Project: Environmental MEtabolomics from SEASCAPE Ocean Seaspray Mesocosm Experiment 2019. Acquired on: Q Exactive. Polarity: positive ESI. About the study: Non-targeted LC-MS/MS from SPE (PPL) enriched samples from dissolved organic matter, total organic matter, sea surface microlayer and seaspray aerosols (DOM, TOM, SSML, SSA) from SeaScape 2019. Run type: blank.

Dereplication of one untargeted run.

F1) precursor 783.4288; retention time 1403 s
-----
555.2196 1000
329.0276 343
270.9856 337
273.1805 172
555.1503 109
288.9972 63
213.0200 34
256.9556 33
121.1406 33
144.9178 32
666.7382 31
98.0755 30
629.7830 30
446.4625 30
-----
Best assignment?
Not annotated.

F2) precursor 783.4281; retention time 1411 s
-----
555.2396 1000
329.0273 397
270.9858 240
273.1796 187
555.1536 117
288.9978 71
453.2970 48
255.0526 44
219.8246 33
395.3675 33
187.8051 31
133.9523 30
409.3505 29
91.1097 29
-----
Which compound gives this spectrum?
No annotation.

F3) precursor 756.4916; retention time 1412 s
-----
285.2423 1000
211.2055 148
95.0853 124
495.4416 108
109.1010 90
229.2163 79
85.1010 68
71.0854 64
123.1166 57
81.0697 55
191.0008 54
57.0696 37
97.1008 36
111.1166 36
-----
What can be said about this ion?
Head-group and chain ions give sulfoquinovosyldiacylglycerol: SQDG 14:0_14:0, C37H70O12S, [M+NH4]+.
Peak formulas, by exact mass: 71.0854 = C5H11+; 81.0697 = C6H9+; 85.1010 = C6H13+; 95.0853 = C7H11+; 109.1010 = C8H13+; 123.1166 = C9H15+; 191.0008 = C6H7O5S+; 211.2055 = C14H27O+; 229.2163 = C14H29O2+; 285.2423 = C17H33O3+; 495.4416 = C31H59O4+

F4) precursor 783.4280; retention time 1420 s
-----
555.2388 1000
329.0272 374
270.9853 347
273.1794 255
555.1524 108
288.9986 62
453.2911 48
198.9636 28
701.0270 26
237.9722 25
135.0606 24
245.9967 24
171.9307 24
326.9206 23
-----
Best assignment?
Unknown.

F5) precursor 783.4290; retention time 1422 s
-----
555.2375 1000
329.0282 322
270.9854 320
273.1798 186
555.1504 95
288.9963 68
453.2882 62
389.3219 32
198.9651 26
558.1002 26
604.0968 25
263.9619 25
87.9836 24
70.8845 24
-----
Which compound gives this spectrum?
Unknown.

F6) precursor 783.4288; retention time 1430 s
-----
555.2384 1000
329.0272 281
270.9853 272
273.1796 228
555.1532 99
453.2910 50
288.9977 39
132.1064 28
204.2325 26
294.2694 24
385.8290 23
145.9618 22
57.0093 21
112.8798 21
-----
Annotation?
Not annotated.

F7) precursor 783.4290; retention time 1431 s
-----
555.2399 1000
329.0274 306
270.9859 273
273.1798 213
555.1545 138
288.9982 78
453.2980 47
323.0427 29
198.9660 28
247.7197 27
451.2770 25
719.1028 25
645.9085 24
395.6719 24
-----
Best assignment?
No confident match or formula.

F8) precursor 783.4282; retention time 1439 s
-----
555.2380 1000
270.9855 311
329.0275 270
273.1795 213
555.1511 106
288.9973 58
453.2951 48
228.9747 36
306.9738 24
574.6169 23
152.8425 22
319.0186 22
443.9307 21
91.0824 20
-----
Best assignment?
No confident match or formula.

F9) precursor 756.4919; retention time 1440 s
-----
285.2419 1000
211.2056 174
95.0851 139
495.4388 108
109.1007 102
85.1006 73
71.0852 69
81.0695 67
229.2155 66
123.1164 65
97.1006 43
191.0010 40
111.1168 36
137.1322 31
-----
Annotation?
Head-group and chain ions give sulfoquinovosyldiacylglycerol: SQDG 14:0_14:0, C37H70O12S, [M+NH4]+. Branching and the place of the chain on the backbone are not determined.
Peak formulas, by exact mass: 71.0852 = C5H11+; 81.0695 = C6H9+; 85.1006 = C6H13+; 95.0851 = C7H11+; 97.1006 = C7H13+; 109.1007 = C8H13+; 123.1164 = C9H15+; 211.2056 = C14H27O+; 229.2155 = C14H29O2+; 285.2419 = C17H33O3+; 495.4388 = C31H59O4+

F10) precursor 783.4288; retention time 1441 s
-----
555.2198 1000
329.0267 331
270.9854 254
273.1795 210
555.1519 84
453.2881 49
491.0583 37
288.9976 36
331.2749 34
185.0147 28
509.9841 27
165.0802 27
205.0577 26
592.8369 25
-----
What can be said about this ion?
Unknown.

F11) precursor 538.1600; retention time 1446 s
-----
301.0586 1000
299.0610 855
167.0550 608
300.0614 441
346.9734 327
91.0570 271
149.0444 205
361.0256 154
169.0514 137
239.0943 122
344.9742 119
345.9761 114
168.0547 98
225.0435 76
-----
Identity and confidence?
No confident match or formula.

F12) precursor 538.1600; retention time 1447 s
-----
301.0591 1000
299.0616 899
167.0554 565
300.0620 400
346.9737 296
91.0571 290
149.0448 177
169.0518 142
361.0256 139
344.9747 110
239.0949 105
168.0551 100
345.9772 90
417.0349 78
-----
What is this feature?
Unknown.

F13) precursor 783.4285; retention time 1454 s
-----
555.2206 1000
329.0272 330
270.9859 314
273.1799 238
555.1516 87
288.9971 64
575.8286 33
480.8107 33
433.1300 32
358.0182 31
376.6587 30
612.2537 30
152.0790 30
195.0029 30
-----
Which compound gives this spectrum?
Unassigned.

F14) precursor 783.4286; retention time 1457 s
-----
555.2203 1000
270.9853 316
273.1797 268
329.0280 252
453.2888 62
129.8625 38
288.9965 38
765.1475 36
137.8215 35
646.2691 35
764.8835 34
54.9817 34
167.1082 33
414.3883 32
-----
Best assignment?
Unknown.

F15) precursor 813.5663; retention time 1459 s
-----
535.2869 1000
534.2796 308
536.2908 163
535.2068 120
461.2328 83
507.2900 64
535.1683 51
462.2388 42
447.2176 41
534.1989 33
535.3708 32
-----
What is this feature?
Unknown.

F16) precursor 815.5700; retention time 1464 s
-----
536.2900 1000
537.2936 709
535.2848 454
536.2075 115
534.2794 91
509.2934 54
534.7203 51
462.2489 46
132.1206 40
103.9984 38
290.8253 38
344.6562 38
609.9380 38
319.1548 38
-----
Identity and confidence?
No confident match or formula.

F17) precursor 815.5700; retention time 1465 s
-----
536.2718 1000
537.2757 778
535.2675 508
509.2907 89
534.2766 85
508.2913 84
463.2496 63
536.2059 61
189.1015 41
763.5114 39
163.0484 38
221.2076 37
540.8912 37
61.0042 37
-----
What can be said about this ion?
Unassigned.

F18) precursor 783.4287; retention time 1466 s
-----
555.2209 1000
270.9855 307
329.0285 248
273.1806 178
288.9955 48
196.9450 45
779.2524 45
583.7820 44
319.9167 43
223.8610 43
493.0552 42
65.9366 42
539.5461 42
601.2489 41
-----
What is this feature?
Unknown.

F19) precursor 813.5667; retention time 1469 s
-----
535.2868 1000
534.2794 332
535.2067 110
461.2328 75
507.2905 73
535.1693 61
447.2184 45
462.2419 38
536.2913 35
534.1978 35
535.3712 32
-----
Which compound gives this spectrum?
No annotation.

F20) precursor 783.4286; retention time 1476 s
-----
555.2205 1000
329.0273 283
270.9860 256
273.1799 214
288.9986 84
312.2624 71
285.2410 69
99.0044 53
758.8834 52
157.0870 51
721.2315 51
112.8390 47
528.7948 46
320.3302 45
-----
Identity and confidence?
Unassigned.

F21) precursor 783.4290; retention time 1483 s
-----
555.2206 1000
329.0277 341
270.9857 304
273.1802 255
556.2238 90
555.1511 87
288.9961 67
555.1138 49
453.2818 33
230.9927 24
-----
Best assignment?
Not annotated.

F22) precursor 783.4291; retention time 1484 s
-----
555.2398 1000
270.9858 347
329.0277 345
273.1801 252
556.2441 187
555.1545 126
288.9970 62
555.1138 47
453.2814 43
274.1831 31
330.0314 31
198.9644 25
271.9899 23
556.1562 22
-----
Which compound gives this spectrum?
Unassigned.

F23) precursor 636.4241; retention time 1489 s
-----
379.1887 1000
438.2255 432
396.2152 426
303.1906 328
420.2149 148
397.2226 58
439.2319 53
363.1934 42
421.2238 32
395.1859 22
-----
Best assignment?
Unknown.

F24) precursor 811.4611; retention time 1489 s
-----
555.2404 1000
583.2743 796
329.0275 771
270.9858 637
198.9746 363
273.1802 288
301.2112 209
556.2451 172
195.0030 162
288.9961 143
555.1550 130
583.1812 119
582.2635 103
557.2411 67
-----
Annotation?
Not annotated.

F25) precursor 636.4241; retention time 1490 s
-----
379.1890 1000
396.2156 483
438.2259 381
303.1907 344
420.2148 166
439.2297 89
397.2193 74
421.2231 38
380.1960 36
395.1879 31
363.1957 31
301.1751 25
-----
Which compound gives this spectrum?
No annotation.

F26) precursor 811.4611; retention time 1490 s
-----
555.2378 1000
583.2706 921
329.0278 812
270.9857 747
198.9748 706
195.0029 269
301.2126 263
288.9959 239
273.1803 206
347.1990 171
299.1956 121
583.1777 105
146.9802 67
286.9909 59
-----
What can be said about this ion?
Unknown.

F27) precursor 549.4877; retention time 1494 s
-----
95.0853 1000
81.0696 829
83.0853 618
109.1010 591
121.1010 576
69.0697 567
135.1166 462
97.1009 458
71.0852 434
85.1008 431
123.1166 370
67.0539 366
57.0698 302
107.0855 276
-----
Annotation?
C35H65O4+; most likely C35H66O5 as [M+H-H2O]+. No structure assigned. Class: Glycerolipids.
Peak formulas, by exact mass: 57.0698 = C4H9+; 67.0539 = C5H7+; 69.0697 = C5H9+; 71.0852 = C5H11+; 81.0696 = C6H9+; 83.0853 = C6H11+; 85.1008 = C6H13+; 95.0853 = C7H11+; 97.1009 = C7H13+; 107.0855 = C8H11+; 109.1010 = C8H13+; 121.1010 = C9H13+; 123.1166 = C9H15+; 135.1166 = C10H15+

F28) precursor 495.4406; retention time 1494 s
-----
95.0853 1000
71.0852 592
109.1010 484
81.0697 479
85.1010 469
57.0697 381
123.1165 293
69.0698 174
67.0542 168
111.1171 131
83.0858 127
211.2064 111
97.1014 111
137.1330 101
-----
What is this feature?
C31H59O4+; most likely C31H60O5 as [M+H-H2O]+. No structure assigned.
Peak formulas, by exact mass: 57.0697 = C4H9+; 67.0542 = C5H7+; 69.0698 = C5H9+; 71.0852 = C5H11+; 81.0697 = C6H9+; 83.0858 = C6H11+; 85.1010 = C6H13+; 95.0853 = C7H11+; 97.1014 = C7H13+; 109.1010 = C8H13+; 111.1171 = C8H15+; 123.1165 = C9H15+; 137.1330 = C10H17+

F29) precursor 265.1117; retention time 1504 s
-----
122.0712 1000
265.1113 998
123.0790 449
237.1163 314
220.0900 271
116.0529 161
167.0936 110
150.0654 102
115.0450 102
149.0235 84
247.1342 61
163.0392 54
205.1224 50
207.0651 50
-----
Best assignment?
Composition C12H17N4OS+; not identified further.
Peak formulas, by exact mass: 116.0529 = C5H10NS+; 122.0712 = C6H8N3+; 123.0790 = C6H9N3+•; 150.0654 = C7H8N3O+; 220.0900 = C11H14N3S+ (loss of CH3NO); 237.1163 = C11H17N4S+ (loss of CO); 265.1113 = precursor

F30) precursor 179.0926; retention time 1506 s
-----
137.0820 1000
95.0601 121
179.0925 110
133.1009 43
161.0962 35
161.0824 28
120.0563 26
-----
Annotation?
Composition C8H11N4O+; not identified further.
Peak formulas, by exact mass: 95.0601 = C5H7N2+ (loss of C3H4N2O); 137.0820 = C6H9N4+ (loss of C2H2O); 179.0925 = precursor

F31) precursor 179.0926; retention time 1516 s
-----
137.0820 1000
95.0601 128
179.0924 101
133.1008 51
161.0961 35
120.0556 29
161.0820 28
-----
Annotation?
Composition C8H11N4O+; not identified further.
Peak formulas, by exact mass: 95.0601 = C5H7N2+ (loss of C3H4N2O); 137.0820 = C6H9N4+ (loss of C2H2O); 179.0924 = precursor

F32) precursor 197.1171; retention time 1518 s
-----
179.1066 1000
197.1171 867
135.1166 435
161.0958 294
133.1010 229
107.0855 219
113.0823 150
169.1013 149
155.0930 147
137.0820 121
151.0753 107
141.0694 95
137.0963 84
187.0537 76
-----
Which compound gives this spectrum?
Formula C11H16O3, ion [M+H]+. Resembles Loliolide (CC1(C)CC(O)CC2(C)OC(=O)C=C12) but not peak for peak; possibly an isomer.
Peak formulas, by exact mass: 107.0855 = C8H11+ (loss of C3H6O3); 133.1010 = C10H13+ (loss of CH2O2 + H2O); 135.1166 = C10H15+ (loss of CH2O3); 137.0963 = C9H13O+ (loss of C2H4O2); 151.0753 = C9H11O2+ (loss of C2H6O); 161.0958 = C11H13O+ (loss of 2 H2O); 179.1066 = C11H15O2+ (loss of H2O); 197.1171 = precursor

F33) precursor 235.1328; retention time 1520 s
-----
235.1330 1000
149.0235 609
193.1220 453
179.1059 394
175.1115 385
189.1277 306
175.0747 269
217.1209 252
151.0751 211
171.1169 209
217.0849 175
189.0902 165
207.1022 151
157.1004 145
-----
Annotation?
Composition C14H19O3+; not identified further.
Peak formulas, by exact mass: 149.0235 = C8H5O3+ (loss of C6H14); 151.0751 = C9H11O2+ (loss of C5H8O); 157.1004 = C12H13+ (loss of C2H6O3); 171.1169 = C13H15+ (loss of CH2O2 + H2O); 175.0747 = C11H11O2+ (loss of C3H8O); 175.1115 = C12H15O+ (loss of C2H4O2); 179.1059 = C11H15O2+ (loss of C3H4O); 189.0902 = C12H13O2+ (loss of C2H6O); 189.1277 = C13H17O+ (loss of CH2O2); 193.1220 = C12H17O2+ (loss of C2H2O); 207.1022 = C12H15O3+ (loss of C2H4); 235.1330 = precursor
